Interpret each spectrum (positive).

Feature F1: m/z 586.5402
551.503 76
359.096 6
342.240 7
313.273 100
264.268 11
109.102 9 C8H13+
95.086 10 C7H11+
85.102 10 C6H13+
71.086 13 C5H11+
57.071 12 C4H9+
ID: Head-group and chain ions give diacylglycerol: DG 16:0_16:0, C35H68O5, [M+NH4]+. Branching and the place of the chain on the backbone are not determined. RT = 25.5 min

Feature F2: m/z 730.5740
723.827 2
185.076 3
184.073 100
125.000 3
86.097 12 C5H12N+
ID: The ion is C41H81NO7P+. Likely class: Glycerophospholipids. RT = 25.5 min

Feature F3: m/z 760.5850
760.586 36 C42H83NO8P+ precursor
184.073 100
125.000 5 C2H6O4P+
86.097 12 C5H12N+
60.082 2
ID: [M+H]+ of PC 34:1, C42H82NO8P (rule-based lipid annotation). RT = 25.2 min

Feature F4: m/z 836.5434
836.542 40 C46H79NO10P+ precursor
651.535 100
109.102 9 C8H13+
95.086 18 C7H11+
93.070 11 C7H9+
91.055 16 C7H7+
81.071 14 C6H9+
79.055 12 C6H7+
71.086 15 C5H11+
67.055 14 C5H7+
ID: Lipid: PS 40:6 (C46H78NO10P, [M+H]+). RT = 25.5 min

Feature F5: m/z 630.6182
630.621 100 C42H80NO2+ precursor
612.603 16
465.486 4
264.269 62 C18H34N+
202.008 3
95.086 6 C7H11+
81.071 4 C6H9+
71.044 39
57.071 6 C4H9+
ID: Lipid: Cer 18:1;O2/24:1 (C42H81NO3, [M+H-H2O]+). RT = 25.4 min

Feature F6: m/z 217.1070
217.107 87 C10H17O5+ precursor
199.097 12 C10H15O4+ loss of H2O
173.081 100 C8H13O4+ loss of C2H4O
155.070 77 C8H11O3+ loss of C2H6O2
129.055 21 C6H9O3+ loss of C4H8O2
111.045 55 C6H7O2+ loss of C4H10O3
101.060 13 C5H9O2+ loss of C5H8O3
89.060 15 C4H9O2+ loss of C6H8O3
80.949 20
72.024 10
ID: The ion is C10H17O5+. RT = 25.3 min

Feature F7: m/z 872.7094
872.713 41 C50H99NO8P+ precursor
687.629 16 C45H83O4+ loss of C5H16NO4P
184.073 100
125.000 6 C2H6O4P+
95.086 3
86.097 12 C5H12N+
81.071 3
69.071 4 C5H9+
ID: Lipid: PC 42:1 (C50H98NO8P, [M+H]+). Only the total of carbons and double bonds is known. RT = 25.2 min

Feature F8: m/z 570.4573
570.460 100 C29H64NO9+ precursor
396.384 5
371.228 21 C16H35O9+ loss of C13H29N
319.352 7
133.086 28 C6H13O3+
89.060 70 C4H9O2+
75.064 4
ID: C29H64NO9+; most likely C29H60O9 as [M+NH4]+. No structure assigned. Likely class: Organooxygen compounds. RT = 25.3 min.
Structure candidates for C29H60O9 [M+NH4]+, most likely first: CCCCCCCCCCCC(C)OCCOCCOCCOCCOCCOCCOCCOCCO (0.26); CCCCCCCCCCCCCOCCOCCOCCOCCOCCOCCOCCOCCO (0.14); CCCCCCCCCCC(CC)OCCOCCOCCOCCOCCOCCOCCOCCO (in silico) (0.04); CCCCCCC(CCCCCC)OCCOCCOCCOCCOCCOCCOCCOCCO (in silico) (0.03); something else (0.53)

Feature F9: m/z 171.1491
171.150 47 C9H19N2O+ precursor
129.102 16 C6H13N2O+ loss of C3H6
113.108 4
111.092 5 C6H11N2+ loss of C3H8O
107.086 4 C8H11+ loss of CH8N2O
89.071 21 C3H9N2O+ loss of C6H10
72.045 12 C3H6NO+ loss of C6H13N
69.071 4
58.066 100 C3H8N+ loss of C6H11NO
57.071 4 C4H9+ loss of C5H10N2O
ID: The ion is C9H19N2O+. RT = 25.4 min.
Structure candidates for C9H18N2O [M+H]+, most likely first: 3-Cyclohexyl-1,1-dimethylurea, CN(C)C(=O)NC1CCCCC1 (0.11); something else (0.89)

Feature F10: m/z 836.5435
836.542 37 C46H79NO10P+ precursor
651.535 100
95.086 15 C7H11+
93.070 12 C7H9+
91.055 13 C7H7+
85.102 10 C6H13+
81.071 14 C6H9+
79.055 11 C6H7+
71.086 14 C5H11+
67.055 13 C5H7+
ID: phosphatidylserine; PS 40:6; C46H78NO10P; [M+H]+. Only the total of carbons and double bonds is known. RT = 25.3 min

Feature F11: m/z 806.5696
806.569 33 C46H81NO8P+ precursor
723.771 2
184.073 100
125.000 7 C2H6O4P+
86.097 13 C5H12N+
ID: Fragments are those of a phosphatidylcholine. Mass fits PC 38:6, C46H80NO8P, as [M+H]+. Sum composition; the individual chains are not resolved. RT = 25.5 min

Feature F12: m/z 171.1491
171.150 50 C9H19N2O+ precursor
129.102 18 C6H13N2O+ loss of C3H6
111.092 12 C6H11N2+ loss of C3H8O
107.086 4
89.071 21 C3H9N2O+ loss of C6H10
86.097 5 C5H12N+ loss of C4H7NO
72.045 13 C3H6NO+ loss of C6H13N
71.050 30 C4H7O+ loss of C5H12N2
58.066 100 C3H8N+ loss of C6H11NO
57.071 4
ID: The ion is C9H19N2O+. RT = 25.2 min.
Structure candidates for C9H18N2O [M+H]+, most likely first: 3-Cyclohexyl-1,1-dimethylurea, CN(C)C(=O)NC1CCCCC1 (0.11); something else (0.89)

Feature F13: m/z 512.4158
512.416 100 C26H58NO8+ precursor
495.388 10
398.784 4
327.202 25 C14H31O8+ loss of C12H27N
245.176 5 C13H25O4+
133.086 25 C6H13O3+
89.060 57 C4H9O2+
84.881 4
73.098 4
ID: C26H58NO8+; most likely C26H54O8 as [M+NH4]+. No structure assigned. Likely class: Organooxygen compounds. RT = 25.5 min.
Structure candidates for C26H54O8 [M+NH4]+, most likely first: Dodecylheptaglycol, CCCCCCCCCCCCOCCOCCOCCOCCOCCOCCOCCO (0.30); CCCCCCCCCCC(C)OCCOCCOCCOCCOCCOCCOCCO (in silico) (0.05); something else (0.65)

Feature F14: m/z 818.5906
633.582 100 C41H77O4+ loss of C3H8NO6P
184.073 36
109.102 8 C8H13+
97.102 8 C7H13+
95.086 16 C7H11+
83.086 12 C6H11+
81.071 13 C6H9+
71.086 12 C5H11+
69.071 10 C5H9+
57.071 14 C4H9+
ID: Lipid: PS 38:1 (C44H84NO10P, [M+H]+). Sum composition; the individual chains are not resolved. RT = 25.4 min

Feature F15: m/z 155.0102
155.011 21 C3H8O5P+ precursor
137.108 20
137.097 9
109.102 30
98.985 100 H4O4P+ loss of C3H4O
97.065 12
95.086 22
81.071 9
67.055 20
57.034 23 C3H5O+ loss of H3PO4
ID: The ion is C3H8O5P+. RT = 25.2 min.
Structure candidates for C3H9O6P [M+H-H2O]+, most likely first: Glycerol 3-phosphate, O=P(O)(O)OCC(O)CO (0.30); something else (0.70)

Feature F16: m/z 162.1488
162.149 100 C8H20NO2+ precursor
144.138 93 C8H18NO+ loss of H2O
127.112 4 C8H15O+ loss of H2O + NH3
126.128 18 C8H16N+ loss of 2 H2O
102.092 12 C5H12NO+ loss of C3H8O
88.076 4 C4H10NO+ loss of C4H10O
86.097 11 C5H12N+ loss of C3H8O2
76.076 11 C3H10NO+ loss of C5H10O
72.006 10
58.066 11 C3H8N+ loss of C5H12O2
ID: The ion is C8H20NO2+. RT = 25.4 min

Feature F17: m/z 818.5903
818.593 22 C44H85NO10P+ precursor
633.582 100 C41H77O4+ loss of C3H8NO6P
184.073 39
109.102 13 C8H13+
97.102 14 C7H13+
95.086 24 C7H11+
83.086 13 C6H11+
81.070 16 C6H9+
69.071 12 C5H9+
57.071 13 C4H9+
ID: PS 38:1, C44H84NO10P, [M+H]+; phosphatidylserine by its class-specific fragments. Sum composition; the individual chains are not resolved. RT = 25.2 min

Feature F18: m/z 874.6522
689.643 100
185.077 7
184.073 79
109.102 13 C8H13+
97.102 15 C7H13+
95.086 22 C7H11+
86.097 13
83.086 12 C6H11+
81.071 18 C6H9+
69.071 15 C5H9+
ID: phosphatidylserine; PS 42:1; C48H92NO10P; [M+H]+. Sum composition; the individual chains are not resolved. RT = 25.3 min

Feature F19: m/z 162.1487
162.149 92 C8H20NO2+ precursor
144.138 100 C8H18NO+ loss of H2O
127.112 12 C8H15O+ loss of H2O + NH3
126.128 25 C8H16N+ loss of 2 H2O
102.092 11 C5H12NO+ loss of C3H8O
86.097 18 C5H12N+ loss of C3H8O2
78.020 3
76.076 4 C3H10NO+ loss of C5H10O
71.999 21
58.066 15 C3H8N+ loss of C5H12O2
ID: The ion is C8H20NO2+. RT = 25.2 min

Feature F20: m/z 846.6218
661.614 95 C43H81O4+ loss of C3H8NO6P
184.073 100
109.102 13 C8H13+
97.102 12 C7H13+
95.086 20 C7H11+
86.097 14
83.086 14 C6H11+
81.071 16 C6H9+
71.086 14 C5H11+
69.071 12 C5H9+
ID: Level 3: PS 40:1 | C46H88NO10P | [M+H]+. Sum composition; the individual chains are not resolved. RT = 25.5 min

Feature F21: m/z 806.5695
806.568 33 C46H81NO8P+ precursor
184.073 100
125.000 5 C2H6O4P+
86.097 13 C5H12N+
ID: Level 3: PC 38:6 | C46H80NO8P | [M+H]+. RT = 25.3 min

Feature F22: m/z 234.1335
217.107 100 C10H17O5+ loss of NH3
199.098 2
173.081 40 C8H13O4+ loss of C2H7NO
155.070 19 C8H11O3+ loss of C2H9NO2
111.045 10 C6H7O2+ loss of C4H13NO3
71.094 21
71.090 3
ID: The ion is C10H20NO5+. RT = 25.4 min

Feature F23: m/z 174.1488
174.149 7 C9H20NO2+ precursor
156.139 6 C9H18NO+ loss of H2O
139.075 12
132.102 13 C6H14NO2+ loss of C3H6
116.108 3
114.092 100 C6H12NO+ loss of C3H8O
98.097 4
88.076 3
72.082 38 C4H10N+ loss of C5H10O2
62.908 3
ID: C9H20NO2+; most likely C9H19NO2 as [M+H]+. No structure assigned. RT = 25.5 min.
Structure candidates for C9H19NO2 [M+H]+, most likely first: CC(=O)CC(C)NC(C)(C)CO (in silico) (0.14); something else (0.86)

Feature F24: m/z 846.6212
661.612 94
184.073 100
109.102 10 C8H13+
97.102 13 C7H13+
95.086 18 C7H11+
86.097 12
83.086 11 C6H11+
81.071 11 C6H9+
71.086 13 C5H11+
69.071 12 C5H9+
ID: PS 40:1, C46H88NO10P, [M+H]+; phosphatidylserine by its class-specific fragments. Sum composition; the individual chains are not resolved. RT = 25.2 min

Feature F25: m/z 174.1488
174.147 8
156.138 5 C9H18NO+ loss of H2O
139.076 4
132.102 13 C6H14NO2+ loss of C3H6
116.107 4
114.092 100 C6H12NO+ loss of C3H8O
98.097 5 C6H12N+ loss of C3H8O2
86.871 3
72.082 41 C4H10N+ loss of C5H10O2
72.045 3
ID: C9H20NO2+; most likely C9H19NO2 as [M+H]+. No structure assigned. RT = 25.3 min.
Structure candidates for C9H19NO2 [M+H]+, most likely first: CC(=O)CC(C)NC(C)(C)CO (in silico) (0.14); something else (0.86)

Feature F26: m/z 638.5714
603.534 76
582.244 27
526.185 30
394.094 20
393.087 29
339.290 100 C21H39O3+
337.023 46
95.086 27 C7H11+
69.071 14 C5H9+
57.071 33 C4H9+
ID: DG 18:1_18:1, C39H72O5, [M+NH4]+; diacylglycerol by its class-specific fragments. RT = 25.4 min

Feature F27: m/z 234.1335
217.107 100 C10H17O5+ loss of NH3
199.097 4
173.081 41 C8H13O4+ loss of C2H7NO
155.070 22 C8H11O3+ loss of C2H9NO2
129.055 6 C6H9O3+ loss of C4H11NO2
111.044 11 C6H7O2+ loss of C4H13NO3
57.071 2
ID: The ion is C10H20NO5+. RT = 25.2 min

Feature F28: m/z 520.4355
520.436 100 C32H58NO4+ precursor
280.266 8 C18H34NO+
269.140 6
264.269 19 C18H34N+
251.127 4
233.117 6
177.055 85 C10H9O3+
149.060 11 C9H9O2+
71.086 6 C5H11+
57.071 18 C4H9+
ID: The ion is C32H58NO4+. RT = 25.3 min

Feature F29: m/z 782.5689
782.569 52 C42H82NNaO8P+ precursor
264.268 5 C16H35NNa+
184.073 100
146.982 8 C2H5NaO4P+
125.000 5
95.087 2
86.097 16 C5H12N+
81.071 3
60.082 2
ID: The ion is C42H82NNaO8P+. Likely class: Glycerophospholipids. RT = 25.5 min

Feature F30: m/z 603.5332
603.534 100 C39H71O4+ precursor
121.101 9 C9H13+
109.102 9 C8H13+
97.102 10 C7H13+
95.086 19 C7H11+
83.086 15 C6H11+
81.071 15 C6H9+
69.071 16 C5H9+
67.055 12 C5H7+
55.055 8 C4H7+
ID: C39H71O4+; most likely C39H72O5 as [M+H-H2O]+. No structure assigned. Likely class: Glycerolipids. RT = 25.4 min

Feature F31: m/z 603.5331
603.534 100 C39H71O4+ precursor
121.101 8 C9H13+
109.102 8 C8H13+
97.102 9 C7H13+
95.086 16 C7H11+
83.086 13 C6H11+
81.071 15 C6H9+
69.071 15 C5H9+
67.055 12 C5H7+
55.055 7 C4H7+
ID: C39H71O4+; most likely C39H72O5 as [M+H-H2O]+. No structure assigned. Likely class: Glycerolipids. RT = 25.6 min

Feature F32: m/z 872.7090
872.715 40 C50H99NO8P+ precursor
687.632 15 C45H83O4+ loss of C5H16NO4P
184.073 100
125.000 7 C2H6O4P+
95.086 2
86.097 14 C5H12N+
83.086 2
81.071 4
69.071 5 C5H9+
ID: Level 3: PC 42:1 | C50H98NO8P | [M+H]+. RT = 25.4 min

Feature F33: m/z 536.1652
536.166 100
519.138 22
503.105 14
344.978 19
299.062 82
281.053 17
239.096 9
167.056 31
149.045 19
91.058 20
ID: No annotation. RT = 25.3 min

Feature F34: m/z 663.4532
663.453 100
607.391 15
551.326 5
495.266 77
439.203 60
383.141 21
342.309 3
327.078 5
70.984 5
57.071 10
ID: No confident match or formula. RT = 25.6 min

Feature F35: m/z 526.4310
526.432 100 C27H60NO8+ precursor
509.407 8 C27H57O8+ loss of NH3
385.272 6
327.201 29
250.794 4
133.086 32
123.913 3
89.060 69
ID: C27H60NO8+; most likely C27H56O8 as [M+NH4]+. No structure assigned. Likely class: Organooxygen compounds. RT = 25.2 min.
Structure candidates for C27H56O8 [M+NH4]+, most likely first: CCCCCCCCCCCCCOCCOCCOCCOCCOCCOCCOCCO (0.19); CCCCCCCCCCCC(C)OCCOCCOCCOCCOCCOCCOCCO (in silico) (0.10); something else (0.71)

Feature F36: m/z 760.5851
760.586 34 C42H83NO8P+ precursor
184.073 100
125.000 5 C2H6O4P+
86.097 11 C5H12N+
60.082 3
ID: Level 3: PC 34:1 | C42H82NO8P | [M+H]+. Only the total of carbons and double bonds is known. RT = 25.4 min

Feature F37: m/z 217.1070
217.107 97 C10H17O5+ precursor
199.097 12 C10H15O4+ loss of H2O
173.081 100 C8H13O4+ loss of C2H4O
155.070 86 C8H11O3+ loss of C2H6O2
129.055 23 C6H9O3+ loss of C4H8O2
111.044 60 C6H7O2+ loss of C4H10O3
101.060 14 C5H9O2+ loss of C5H8O3
89.060 15 C4H9O2+ loss of C6H8O3
83.050 8 C5H7O+ loss of C5H10O4
80.948 22
ID: The ion is C10H17O5+. RT = 25.5 min

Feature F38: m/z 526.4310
526.431 100 C27H60NO8+ precursor
509.405 7
442.958 4
399.389 3
335.375 3
327.202 27 C14H31O8+ loss of C13H29N
213.902 4
133.086 36
110.036 3
89.060 49
ID: C27H60NO8+; most likely C27H56O8 as [M+NH4]+. No structure assigned. Likely class: Organooxygen compounds. RT = 25.4 min.
Structure candidates for C27H56O8 [M+NH4]+, most likely first: CCCCCCCCCCCCCOCCOCCOCCOCCOCCOCCOCCO (0.19); CCCCCCCCCCCC(C)OCCOCCOCCOCCOCCOCCOCCO (in silico) (0.10); something else (0.71)

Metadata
Sample origin: Mus musculus
Mass spectrometer: Q Exactive
Sample metadata: extract: chloroform lipid extract, 3x diluted; material: whole brain; method: reverse phase LC, Q Exactive, positive mode; genotype: wild type
Title: MetaboLights MTBLS378 - GNPS FDR-controlled metabolite annotation for high-resolution imaging mass spectrometry imaging MS (LC-MS assay)
Tags: GNPS Metabolomics MetaboLights
